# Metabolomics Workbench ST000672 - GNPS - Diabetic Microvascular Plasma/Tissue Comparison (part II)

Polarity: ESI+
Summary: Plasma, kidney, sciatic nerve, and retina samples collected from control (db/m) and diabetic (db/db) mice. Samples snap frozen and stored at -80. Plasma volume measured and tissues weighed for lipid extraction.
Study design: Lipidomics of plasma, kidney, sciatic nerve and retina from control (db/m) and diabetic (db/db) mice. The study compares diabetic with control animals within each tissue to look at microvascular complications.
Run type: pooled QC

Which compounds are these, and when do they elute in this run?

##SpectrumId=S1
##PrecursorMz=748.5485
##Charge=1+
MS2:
[184.072,34] (C5H15NO4P+)
[340.290,3]
[363.251,2]
[385.271,3]
[386.274,4]
[387.278,3]
[563.539,100] (C37H71O3+)
[607.503,13]
[690.539,3]
Result: C40H79NO9P+; most likely C40H78NO9P as [M+H]+. No structure assigned. Class: Glycerophospholipids. RT = 6.0 min

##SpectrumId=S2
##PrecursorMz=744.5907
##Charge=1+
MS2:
[184.073,3] (C5H15NO4P+)
[308.331,1]
[321.314,1] (C22H41O+)
[339.289,32] (C21H39O3+)
[353.304,9] (C22H41O3+)
[367.319,3] (C23H43O3+)
[392.293,5]
[406.307,17] (C21H45NO4P+)
[462.295,2] (C23H45NO6P+)
[589.555,2] (C39H73O3+)
[603.564,18]
[629.548,2] (C41H73O4+)
[726.576,2] (C42H81NO6P+ (loss of H2O))
[744.587,100] (C42H83NO7P+ precursor)
Result: Ion formula C42H83NO7P+; adduct and structure open. Class: Glycerophospholipids. RT = 7.9 min

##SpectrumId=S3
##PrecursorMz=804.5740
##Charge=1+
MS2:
[184.073,6]
[576.505,1]
[605.549,35] (C39H73O4+)
[619.561,16]
[621.484,5]
[625.521,1]
[649.523,1]
[689.641,3]
[745.473,4]
[746.568,15] (C41H81NO8P+ (loss of C2H2O2))
[761.436,1]
[804.568,100] (C43H83NO10P+ precursor)
Result: Fragments are those of a phosphatidylserine. Mass fits PS 37:1, C43H82NO10P, as [M+H]+. RT = 6.4 min

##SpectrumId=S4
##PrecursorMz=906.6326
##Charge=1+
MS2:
[262.254,3]
[264.267,4]
[603.534,11]
[612.601,3]
[628.599,23]
[629.543,3]
[630.609,3]
[646.613,24] (C42H80NO3+)
[664.628,4] (C42H82NO4+)
[792.677,3]
[808.665,100] (C48H90NO8+ (loss of H2O4S))
[826.676,25] (C48H92NO9+ (loss of SO3))
[888.594,3]
[888.628,5] (C48H90NO11S+ (loss of H2O))
Result: C48H92NO12S+; most likely C48H91NO12S as [M+H]+. No structure assigned. Class: Sphingolipids. RT = 6.6 min

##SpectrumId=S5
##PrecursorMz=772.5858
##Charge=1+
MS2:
[184.074,22] (C5H15NO4P+)
[263.248,1]
[313.275,9] (C19H37O3+)
[337.274,7] (C21H37O3+)
[339.290,1] (C21H39O3+)
[574.546,2]
[575.504,14] (C37H67O4+)
[591.555,1]
[592.556,3]
[593.513,4] (C37H69O5+)
[754.610,9]
[761.588,1]
[770.124,1]
[772.585,100] (C43H83NO8P+ precursor)
Result: The ion is best explained as C43H83NO8P+. RT = 6.7 min

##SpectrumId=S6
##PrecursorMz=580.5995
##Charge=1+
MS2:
[240.265,1]
[268.300,25] (C18H38N+)
[286.309,4] (C18H40NO+)
[312.325,10] (C20H42NO+)
[340.354,1]
[562.591,25] (C38H76NO+ (loss of H2O))
[578.758,1]
[580.600,100] (C38H78NO2+ precursor)
Result: C38H78NO2+; most likely C38H77NO2 as [M+H]+. No structure assigned. RT = 8.5 min.
Chance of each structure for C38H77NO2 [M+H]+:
N-[(2S,3R)-3-hydroxyoctadecan-2-yl]icosanamide, CCCCCCCCCCCCCCCCCCCC(=O)NC(C)C(O)CCCCCCCCCCCCCCC: 0.29
N-(1-hydroxyoctadecan-2-yl)icosanamide, CCCCCCCCCCCCCCCCCCCC(=O)NC(CO)CCCCCCCCCCCCCCCC: 0.10
not listed: 0.61

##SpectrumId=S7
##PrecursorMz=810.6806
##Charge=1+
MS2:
[252.268,2] (C17H34N+)
[264.268,22] (C18H34N+)
[282.279,3] (C18H36NO+)
[600.608,2] (C41H78NO+)
[612.605,16]
[614.619,3]
[630.616,73] (C42H80NO2+)
[648.626,50]
[751.530,2]
[792.668,100] (C48H90NO7+ (loss of H2O))
[810.673,76] (C48H92NO8+ precursor)
Result: Level 3: C48H91NO8 | [M+H]+ | HexCer 18:1;O2/24:1 or isomer. RT = 7.7 min

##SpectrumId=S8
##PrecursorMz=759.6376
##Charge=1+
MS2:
[125.000,2] (C2H6O4P+)
[184.073,52] (C5H15NO4P+)
[265.270,1]
[579.579,2]
[741.628,12] (C43H86N2O5P+ (loss of H2O))
[757.206,3]
[759.633,100] (C43H88N2O6P+ precursor)
Result: SM 38:1;O2, C43H87N2O6P, [M+H]+; sphingomyelin by its class-specific fragments. RT = 7.3 min

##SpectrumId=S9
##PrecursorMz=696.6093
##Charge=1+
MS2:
[339.293,2]
[340.289,3]
[341.299,2]
[396.355,4]
[397.330,30] (C24H45O4+)
[423.346,40] (C26H47O4+)
[425.360,3] (C26H49O4+)
[437.352,2]
[549.486,2] (C35H65O4+)
[563.494,3]
[577.517,42] (C37H69O4+)
[661.598,11] (C42H79NO4+•)
[679.599,3]
[696.612,100] (C42H82NO6+ precursor)
Result: Ion formula C42H82NO6+; adduct and structure open. RT = 8.9 min

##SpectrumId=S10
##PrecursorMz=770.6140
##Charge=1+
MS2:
[184.073,18] (C9H12O4+•)
[262.253,14] (C18H32N+)
[560.539,4] (C37H70NO2+)
[572.536,30]
[574.553,4]
[590.549,34] (C38H72NO3+)
[608.559,4]
[629.540,7]
[752.601,93] (C44H82NO8+ (loss of H2O))
[760.583,15]
[761.588,35]
[762.588,29]
[763.591,11]
[770.603,100]
Result: C44H84NO9+; most likely C44H83NO9 as [M+H]+. No structure assigned. Class: Sphingolipids. RT = 6.7 min

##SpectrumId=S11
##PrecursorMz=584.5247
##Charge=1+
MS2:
[311.258,15] (C19H35O3+)
[313.274,19] (C19H37O3+)
[339.291,2]
[549.487,100] (C35H65O4+ (loss of H2O + NH3))
[567.498,3]
[584.525,15] (C35H70NO5+ precursor)
Result: C35H70NO5+; most likely C35H66O5 as [M+NH4]+. No structure assigned. Class: Glycerolipids. RT = 7.5 min

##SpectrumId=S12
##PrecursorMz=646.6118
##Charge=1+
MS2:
[252.267,2]
[262.253,16] (C18H32N+)
[264.269,29] (C18H34N+)
[280.267,2]
[282.279,4] (C18H36NO+)
[598.594,3]
[610.592,13] (C42H76NO+ (loss of 2 H2O))
[628.603,100] (C42H78NO2+ (loss of H2O))
[646.613,37] (C42H80NO3+ precursor)
Result: Ion formula C42H80NO3+; adduct and structure open. Class: Sphingolipids. RT = 7.5 min

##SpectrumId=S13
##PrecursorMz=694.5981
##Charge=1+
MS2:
[263.237,2] (C18H31O+)
[393.298,2]
[395.315,4] (C24H43O4+)
[397.330,34] (C24H45O4+)
[407.315,4] (C25H43O4+)
[409.333,1]
[421.331,42] (C26H45O4+)
[423.346,2]
[575.503,53] (C37H67O4+)
[579.527,3]
[589.522,5]
[603.535,2] (C39H71O4+ (loss of C3H9NO2))
[677.568,1]
[694.597,100] (C42H80NO6+ precursor)
Result: C42H80NO6+; most likely C42H76O6 as [M+NH4]+. No structure assigned. Class: Glycerolipids. RT = 8.7 min

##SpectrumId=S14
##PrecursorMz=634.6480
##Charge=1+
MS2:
[266.285,19] (C18H36N+)
[268.301,3] (C18H38N+)
[284.295,3] (C18H38NO+)
[294.312,1]
[368.389,7] (C24H50NO+)
[616.638,27] (C42H82NO+ (loss of H2O))
[634.650,100] (C42H84NO2+ precursor)
Result: Ion formula C42H84NO2+; adduct and structure open. RT = 8.9 min

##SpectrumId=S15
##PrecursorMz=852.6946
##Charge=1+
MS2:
[184.073,16] (C9H12O4+•)
[264.268,8] (C18H34N+)
[290.282,3]
[612.609,5] (C42H78NO+)
[630.617,8] (C42H80NO2+)
[654.616,29]
[656.630,3]
[672.627,33]
[690.639,5] (C44H84NO4+)
[711.597,3]
[711.630,4]
[792.669,7] (C48H90NO7+ (loss of C2H4O2))
[793.557,3]
[834.678,100] (C50H92NO8+ (loss of H2O))
Result: C50H94NO9+; most likely C50H93NO9 as [M+H]+. No structure assigned. Class: Sphingolipids. RT = 7.8 min

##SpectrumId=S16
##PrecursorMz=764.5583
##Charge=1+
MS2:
[184.073,25] (C5H15NO4P+)
[185.076,11]
[186.078,11]
[187.083,3]
[280.298,3]
[361.271,5]
[378.275,43] (C19H41NO4P+)
[387.288,100] (C25H39O3+)
[389.303,3]
[401.303,4]
[404.290,3]
[510.293,8]
[623.536,57]
[746.538,3]
Result: Ion formula C44H79NO7P+; adduct and structure open. Class: Glycerophospholipids. RT = 7.0 min

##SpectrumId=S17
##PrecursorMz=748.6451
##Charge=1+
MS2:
[184.073,48]
[313.273,14] (C19H37O3+)
[337.273,26] (C21H37O3+)
[421.328,38]
[423.350,13]
[449.360,17]
[451.372,52]
[475.373,18]
[573.491,15] (C37H65O4+)
[575.503,86] (C37H67O4+)
[607.561,23]
[629.548,47] (C41H73O4+)
[633.579,100] (C41H77O4+)
[731.609,10]
Result: [M+NH4]+ of TG 43:3, C46H82O6 (rule-based lipid annotation). Sum composition; the individual chains are not resolved. RT = 9.2 min

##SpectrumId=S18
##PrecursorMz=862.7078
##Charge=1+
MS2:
[545.458,2] (C33H62NaO4+)
[547.472,11]
[549.490,1]
[571.470,2] (C35H64NaO4+)
[573.489,39] (C35H66NaO4+)
[575.500,3]
[591.500,1]
[601.519,1]
[677.635,1]
[809.695,2]
[827.711,30]
[845.723,9]
[858.690,1]
[862.716,100] (C50H97NNaO8+ precursor)
Result: [M+Na]+ of HexCer 44:1;O2, C50H97NO8. This ion alone may not settle the call. RT = 8.8 min

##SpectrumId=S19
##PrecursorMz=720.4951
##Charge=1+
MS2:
[184.073,100] (C5H15NO4P+)
[185.075,27]
[186.077,9]
[286.250,6]
[336.232,31]
[339.294,10]
[382.214,11] (C20H33NO4P+)
[385.273,86]
[522.466,6]
[523.466,9]
[577.516,38] (C37H69O4+)
[579.481,23] (C39H63O3+)
[605.551,16]
[703.525,7]
Result: Ion formula C41H71NO7P+; adduct and structure open. Class: Glycerophospholipids. RT = 5.9 min

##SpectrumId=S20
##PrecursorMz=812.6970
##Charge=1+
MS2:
[252.268,5] (C17H34N+)
[264.268,19] (C18H34N+)
[282.279,7] (C18H36NO+)
[368.389,4] (C24H50NO+)
[602.622,8] (C41H80NO+)
[614.620,31] (C42H80NO+)
[616.636,9] (C42H82NO+)
[632.630,70] (C42H82NO2+)
[650.641,15] (C42H84NO3+)
[794.682,100] (C48H92NO7+ (loss of H2O))
[796.311,3]
[796.533,5]
[796.956,3]
[812.693,19] (C48H94NO8+ precursor)
Result: Ion formula C48H94NO8+; adduct and structure open. Class: Sphingolipids. RT = 8.3 min

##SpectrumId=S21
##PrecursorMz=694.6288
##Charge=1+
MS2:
[337.272,4] (C21H37O3+)
[339.288,21] (C21H39O3+)
[341.304,3]
[395.352,19] (C25H47O3+)
[397.368,9] (C25H49O3+)
[423.380,4]
[579.532,24] (C37H71O4+)
[659.593,100] (C43H79O4+ (loss of H2O + NH3))
[677.506,2]
[677.608,6] (C43H81O5+ (loss of NH3))
[694.632,41] (C43H84NO5+ precursor)
Result: C43H84NO5+; most likely C43H80O5 as [M+NH4]+. No structure assigned. Class: Glycerolipids. RT = 9.0 min

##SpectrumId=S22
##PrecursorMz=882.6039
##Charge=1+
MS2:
[184.073,11] (C5H15NO4P+)
[605.549,32] (C39H73O4+)
[622.607,1]
[623.614,1]
[638.606,1]
[640.614,1]
[785.669,1]
[802.661,1]
[865.584,5] (C45H86O13P+ (loss of NH3))
[882.599,100] (C45H89NO13P+ precursor)
Result: The ion is best explained as C45H89NO13P+. RT = 6.2 min

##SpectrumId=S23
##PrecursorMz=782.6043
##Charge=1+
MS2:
[184.073,1] (C5H15NO4P+)
[388.262,4]
[390.274,2] (C24H38O4+•)
[391.319,17] (C25H43O3+)
[392.292,7]
[393.337,4] (C25H45O3+)
[395.351,10] (C25H47O3+)
[419.355,2]
[514.327,1] (C27H49NO6P+)
[599.508,1]
[641.582,15]
[723.487,1]
[764.592,1] (C45H83NO6P+ (loss of H2O))
[782.601,100] (C45H85NO7P+ precursor)
Result: Ion formula C45H85NO7P+; adduct and structure open. Class: Glycerophospholipids. RT = 7.9 min

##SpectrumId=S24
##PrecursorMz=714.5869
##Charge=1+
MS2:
[250.254,7] (C17H32N+)
[264.269,27] (C18H34N+)
[282.280,3]
[504.520,3]
[516.516,12] (C35H66NO+)
[518.531,2]
[534.523,42] (C35H68NO2+)
[552.536,5] (C35H70NO3+)
[573.485,3]
[599.504,15] (C39H67O4+)
[655.462,3]
[696.575,100] (C41H78NO7+ (loss of H2O))
[697.472,2]
[714.580,48]
Result: C41H80NO8+; most likely C41H79NO8 as [M+H]+. No structure assigned. Class: Sphingolipids. RT = 6.5 min

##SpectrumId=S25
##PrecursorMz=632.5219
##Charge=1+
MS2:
[147.123,3]
[175.146,4]
[243.211,7] (C18H27+)
[261.223,5] (C18H29O+)
[311.270,4]
[317.243,4]
[333.240,4]
[335.258,38] (C21H35O3+)
[337.270,52]
[339.289,2]
[505.396,3]
[597.488,81] (C39H65O4+ (loss of H2O + NH3))
[615.500,72] (C39H67O5+ (loss of NH3))
[632.526,100] (C39H70NO5+ precursor)
Result: C39H70NO5+; most likely C39H66O5 as [M+NH4]+. No structure assigned. Class: Glycerolipids. RT = 6.9 min

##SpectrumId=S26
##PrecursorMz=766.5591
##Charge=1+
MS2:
[577.518,100] (C37H69O4+)
[625.516,14] (C34H74O7P+)
[749.533,9] (C40H78O10P+ (loss of NH3))
Result: [M+NH4]+ of PG 34:1, C40H77O10P (rule-based lipid annotation). Only the total of carbons and double bonds is known. RT = 5.7 min

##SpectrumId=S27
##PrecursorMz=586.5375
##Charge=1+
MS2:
[313.274,34] (C19H37O3+)
[551.503,100] (C35H67O4+ (loss of H2O + NH3))
[569.517,3]
[586.540,12] (C35H72NO5+ precursor)
Result: C35H72NO5+; most likely C35H68O5 as [M+NH4]+. No structure assigned. Class: Glycerolipids. RT = 7.9 min

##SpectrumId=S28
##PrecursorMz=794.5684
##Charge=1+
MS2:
[184.073,15] (C5H15NO4P+)
[605.551,2] (C39H73O4+)
[607.557,1]
[608.559,1] (C38H74NO4+)
[609.561,2] (C42H73O2+)
[651.534,17]
[653.549,11]
[699.268,1]
[706.534,1]
[707.540,6] (C42H76O6P+ (loss of C3H5NO2))
[736.569,1]
[777.546,2] (C45H78O8P+ (loss of NH3))
[792.032,1]
[794.569,100] (C45H81NO8P+ precursor)
Result: Ion formula C45H81NO8P+; adduct and structure open. Class: Glycerophospholipids. RT = 6.2 min

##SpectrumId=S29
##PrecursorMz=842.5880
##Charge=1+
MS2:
[184.073,11] (C5H15NO4P+)
[657.581,86] (C43H77O4+)
[701.550,4] (C40H78O7P+)
[784.585,100] (C44H83NO8P+ (loss of C2H2O2))
[842.597,83] (C46H85NO10P+ precursor)
Result: [M+H]+ of PS 40:3, C46H84NO10P. RT = 6.5 min

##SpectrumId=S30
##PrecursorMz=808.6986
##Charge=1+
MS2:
[184.073,1]
[252.270,1] (C17H34N+)
[264.268,11] (C18H34N+)
[282.283,1]
[417.339,1]
[549.492,1]
[616.637,1] (C42H82NO+)
[628.642,7] (C43H82NO+)
[630.649,2]
[646.647,3] (C43H84NO2+)
[773.654,1]
[790.654,1]
[806.129,1]
[808.699,100] (C49H94NO7+ precursor)
Result: C49H94NO7+; most likely C49H95NO8 as [M+H-H2O]+. No structure assigned. Class: Sphingolipids. RT = 8.6 min
